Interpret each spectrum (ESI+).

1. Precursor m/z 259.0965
  259.098: 100 = precursor
  229.050: 19 = C13H9O4+
  217.051: 16 = C12H9O4+
  205.051: 11 = C11H9O4+
  227.070: 10 = C14H11O3+
  189.055: 8 = C11H9O3+
  243.065: 8 = C14H11O4+
  244.074: 7
  173.062: 4
  236.919: 4
  215.900: 4
  201.051: 4
  228.076: 3
  230.053: 3
  202.029: 3
  231.103: 3 = C14H15O3+
  225.884: 3
  159.972: 3
  227.906: 3
  131.048: 3 = C9H7O+
  242.827: 2
  190.064: 2
  215.071: 2 = C13H11O3+
  237.006: 2
  253.879: 2
  161.976: 2
  202.091: 2
  212.047: 2
Interpretation: Ion formula C15H15O4+; adduct and structure open. tR 14.9 min.

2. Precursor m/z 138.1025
  138.103: 100 = precursor
  98.071: 4 = C4H8N3+
  122.074: 3
  121.076: 2 = C7H9N2+
  116.971: 2
Interpretation: Ion C7H12N3+, likely [M+H]+ of C7H11N3; structure open. tR 14.6 min.

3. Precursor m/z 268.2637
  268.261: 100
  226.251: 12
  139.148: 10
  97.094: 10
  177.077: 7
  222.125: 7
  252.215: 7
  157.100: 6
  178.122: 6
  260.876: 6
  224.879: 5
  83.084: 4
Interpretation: Not annotated. tR 14.1 min.

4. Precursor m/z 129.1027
  129.102: 100 = precursor
  88.077: 22 = C4H10NO+
  86.074: 7
  87.055: 7 = C3H7N2O+
  87.094: 5
  119.976: 4
Interpretation: Ion formula C6H13N2O+; adduct and structure open. tR 14.6 min.

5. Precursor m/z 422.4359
  422.434: 100 = precursor
  284.297: 20 = C18H38NO+
  364.394: 19 = C25H50N+
  404.427: 13 = C28H54N+
  83.087: 7 = C6H11+
  365.407: 5
  184.173: 4
  81.070: 4 = C6H9+
  97.102: 4 = C7H13+
  98.097: 3 = C6H12N+
  405.433: 3
  137.131: 3
  95.085: 3 = C7H11+
  350.378: 3 = C24H48N+
  282.317: 3 = C19H40N+
  287.310: 2
  308.333: 2 = C21H42N+
  336.356: 2
  332.831: 2
  84.089: 2
  153.132: 2
  309.237: 2
  285.289: 2
  364.336: 2
  184.888: 2
  111.120: 2
  221.052: 2
  108.026: 2
Interpretation: Tentative composition C28H56NO+. tR 13.1 min.

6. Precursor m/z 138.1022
  138.103: 100 = precursor
  121.077: 12 = C7H9N2+
  123.080: 7
  96.057: 7 = C4H6N3+
  134.978: 6
  80.946: 5
  111.075: 5
  109.050: 4
Interpretation: Ion C7H12N3+, likely [M+H]+ of C7H11N3; structure open. tR 13.6 min.
Structure candidates for C7H11N3 [M+H]+, most likely first: 2,4,6-triaminotoluene, Cc1c(N)cc(N)cc1N (0.20); 2-prop-2-enyl-1,2-dihydropyrimidin-4-amine, C=CCC1N=C(N)C=CN1 (0.09); 5,5-dimethyl-1,3-diazepin-2-amine, CC1(C)C=CN=C(N)N=C1 (0.07); something else (0.64)

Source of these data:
Species: Citrus sinensis
Instrument: maXis 4G
Preparation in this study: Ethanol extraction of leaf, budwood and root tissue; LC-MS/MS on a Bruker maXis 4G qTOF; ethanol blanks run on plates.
Setting: orchard grove
Genotype: rootstock Swingle
Material: Budwood
Extract: ethanol
Strain: Valencia scion
Disease rating: 2.5
Project: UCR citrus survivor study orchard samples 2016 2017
